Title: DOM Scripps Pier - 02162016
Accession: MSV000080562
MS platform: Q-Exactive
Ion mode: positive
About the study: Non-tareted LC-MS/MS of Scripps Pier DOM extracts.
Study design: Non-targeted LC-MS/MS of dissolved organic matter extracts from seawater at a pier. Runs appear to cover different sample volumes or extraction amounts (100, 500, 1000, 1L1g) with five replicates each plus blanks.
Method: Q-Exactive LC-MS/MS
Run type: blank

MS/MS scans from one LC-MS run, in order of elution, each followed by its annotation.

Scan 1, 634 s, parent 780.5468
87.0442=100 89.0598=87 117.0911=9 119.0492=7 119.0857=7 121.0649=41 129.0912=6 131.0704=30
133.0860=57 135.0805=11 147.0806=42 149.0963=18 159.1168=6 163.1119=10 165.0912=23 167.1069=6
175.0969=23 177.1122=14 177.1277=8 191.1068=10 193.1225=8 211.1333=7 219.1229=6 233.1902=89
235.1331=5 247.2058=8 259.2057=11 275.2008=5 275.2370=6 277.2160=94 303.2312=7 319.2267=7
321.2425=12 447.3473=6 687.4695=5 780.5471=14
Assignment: Likely formula C40H74O13 ([M+NH4]+, ion C40H78NO13+).
Peak formulas, by exact mass: m/z 87.0442 C4H7O2+; m/z 89.0598 C4H9O2+; m/z 117.0911 C6H13O2+; m/z 119.0492 C8H7O+; m/z 119.0857 C9H11+; m/z 121.0649 C8H9O+; m/z 129.0912 C7H13O2+; m/z 131.0704 C6H11O3+; m/z 133.0860 C6H13O3+; m/z 135.0805 C9H11O+; m/z 147.0806 C10H11O+; m/z 149.0963 C10H13O+; m/z 159.1168 C12H15+; m/z 163.1119 C11H15O+; m/z 165.0912 C10H13O2+; m/z 167.1069 C10H15O2+; m/z 175.0969 C8H15O4+; m/z 177.1122 C8H17O4+; m/z 177.1277 C12H17O+; m/z 191.1068 C12H15O2+; m/z 193.1225 C12H17O2+; m/z 211.1333 C12H19O3+; m/z 219.1229 C10H19O5+; m/z 233.1902 C16H25O+; m/z 235.1331 C14H19O3+; m/z 247.2058 C17H27O+; m/z 259.2057 C18H27O+; m/z 275.2008 C18H27O2+; m/z 275.2370 C19H31O+; m/z 277.2160 C18H29O2+; m/z 303.2312 C20H31O2+; m/z 319.2267 C20H31O3+; m/z 321.2425 C20H33O3+; m/z 687.4695 C37H67O11+ loss of C3H11NO2; m/z 780.5471 C40H78NO13+ (precursor)

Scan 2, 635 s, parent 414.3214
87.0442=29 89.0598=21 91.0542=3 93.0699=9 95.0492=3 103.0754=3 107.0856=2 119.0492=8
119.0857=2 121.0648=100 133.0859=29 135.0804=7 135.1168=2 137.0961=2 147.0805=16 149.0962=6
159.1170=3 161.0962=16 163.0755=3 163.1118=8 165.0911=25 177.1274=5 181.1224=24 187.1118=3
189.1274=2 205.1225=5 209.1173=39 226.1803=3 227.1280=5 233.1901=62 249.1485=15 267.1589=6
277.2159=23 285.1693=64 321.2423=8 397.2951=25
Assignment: Likely formula C23H40O5 ([M+NH4]+, ion C23H44NO5+). Class: Benzene and substituted derivatives.
Peak formulas, by exact mass: m/z 87.0442 C4H7O2+; m/z 93.0699 C7H9+; m/z 119.0492 C8H7O+; m/z 121.0648 C8H9O+; m/z 135.0804 C9H11O+; m/z 147.0805 C10H11O+; m/z 149.0962 C10H13O+; m/z 161.0962 C11H13O+; m/z 163.1118 C11H15O+; m/z 165.0911 C10H13O2+; m/z 177.1274 C12H17O+; m/z 181.1224 C11H17O2+; m/z 205.1225 C13H17O2+; m/z 209.1173 C12H17O3+; m/z 227.1280 C12H19O4+; m/z 285.1693 C15H25O5+; m/z 321.2423 C20H33O3+ loss of C3H11NO2; m/z 397.2951 C23H41O5+ loss of NH3

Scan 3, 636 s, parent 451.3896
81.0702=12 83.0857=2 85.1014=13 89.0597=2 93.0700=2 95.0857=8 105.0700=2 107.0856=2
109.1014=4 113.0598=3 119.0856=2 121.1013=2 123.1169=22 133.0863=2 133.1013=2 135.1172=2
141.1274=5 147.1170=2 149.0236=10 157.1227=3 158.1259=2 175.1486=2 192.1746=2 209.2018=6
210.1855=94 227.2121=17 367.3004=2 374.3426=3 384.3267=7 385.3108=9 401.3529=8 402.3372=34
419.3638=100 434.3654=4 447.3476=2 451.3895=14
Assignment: Ion formula C27H51N2O3+; adduct and structure open.
Peak formulas, by exact mass: m/z 81.0702 C6H9+; m/z 85.1014 C6H13+; m/z 95.0857 C7H11+; m/z 109.1014 C8H13+; m/z 123.1169 C9H15+; m/z 141.1274 C9H17O+; m/z 149.0236 C8H5O3+; m/z 209.2018 C13H25N2+; m/z 210.1855 C13H24NO+; m/z 227.2121 C13H27N2O+; m/z 384.3267 C26H42NO+ loss of CH9NO2; m/z 401.3529 C26H45N2O+ loss of CH6O2; m/z 402.3372 C26H44NO2+ loss of CH7NO; m/z 419.3638 C26H47N2O2+ loss of CH4O; m/z 451.3895 C27H51N2O3+ (precursor)

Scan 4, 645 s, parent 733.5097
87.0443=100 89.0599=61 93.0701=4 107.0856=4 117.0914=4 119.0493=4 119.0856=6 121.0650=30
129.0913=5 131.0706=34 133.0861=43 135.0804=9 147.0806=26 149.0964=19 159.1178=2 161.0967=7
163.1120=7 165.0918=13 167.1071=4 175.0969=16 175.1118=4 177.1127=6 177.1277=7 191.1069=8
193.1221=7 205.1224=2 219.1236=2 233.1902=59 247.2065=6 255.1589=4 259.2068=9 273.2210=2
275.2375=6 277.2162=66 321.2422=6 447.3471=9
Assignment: Ion formula C39H73O12+; adduct and structure open. Another ion of the same compound would help confirm this.
Peak formulas, by exact mass: m/z 87.0443 C4H7O2+; m/z 89.0599 C4H9O2+; m/z 107.0856 C8H11+; m/z 117.0914 C6H13O2+; m/z 119.0493 C8H7O+; m/z 119.0856 C9H11+; m/z 121.0650 C8H9O+; m/z 129.0913 C7H13O2+; m/z 131.0706 C6H11O3+; m/z 133.0861 C6H13O3+; m/z 135.0804 C9H11O+; m/z 147.0806 C10H11O+; m/z 149.0964 C10H13O+; m/z 161.0967 C11H13O+; m/z 163.1120 C11H15O+; m/z 165.0918 C10H13O2+; m/z 167.1071 C10H15O2+; m/z 175.0969 C8H15O4+; m/z 175.1118 C12H15O+; m/z 177.1127 C8H17O4+; m/z 177.1277 C12H17O+; m/z 191.1069 C12H15O2+; m/z 193.1221 C12H17O2+; m/z 233.1902 C16H25O+; m/z 247.2065 C17H27O+; m/z 259.2068 C18H27O+; m/z 275.2375 C19H31O+; m/z 277.2162 C18H29O2+; m/z 321.2422 C20H33O3+

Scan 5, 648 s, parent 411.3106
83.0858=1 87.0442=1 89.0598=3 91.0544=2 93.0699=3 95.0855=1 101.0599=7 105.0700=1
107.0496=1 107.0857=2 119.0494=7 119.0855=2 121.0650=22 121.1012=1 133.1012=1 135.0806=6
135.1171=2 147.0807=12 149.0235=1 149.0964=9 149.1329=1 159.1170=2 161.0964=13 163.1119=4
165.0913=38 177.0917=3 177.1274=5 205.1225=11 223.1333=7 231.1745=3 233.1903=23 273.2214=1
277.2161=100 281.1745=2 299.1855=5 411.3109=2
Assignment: Likely formula C24H42O5 ([M+H]+, ion C24H43O5+).
Peak formulas, by exact mass: m/z 101.0599 C5H9O2+; m/z 119.0494 C8H7O+; m/z 121.0650 C8H9O+; m/z 135.0806 C9H11O+; m/z 147.0807 C10H11O+; m/z 149.0964 C10H13O+; m/z 161.0964 C11H13O+; m/z 163.1119 C11H15O+; m/z 165.0913 C10H13O2+; m/z 177.1274 C12H17O+; m/z 205.1225 C13H17O2+; m/z 223.1333 C13H19O3+; m/z 233.1903 C16H25O+; m/z 277.2161 C18H29O2+; m/z 299.1855 C16H27O5+; m/z 411.3109 C24H43O5+ (precursor)
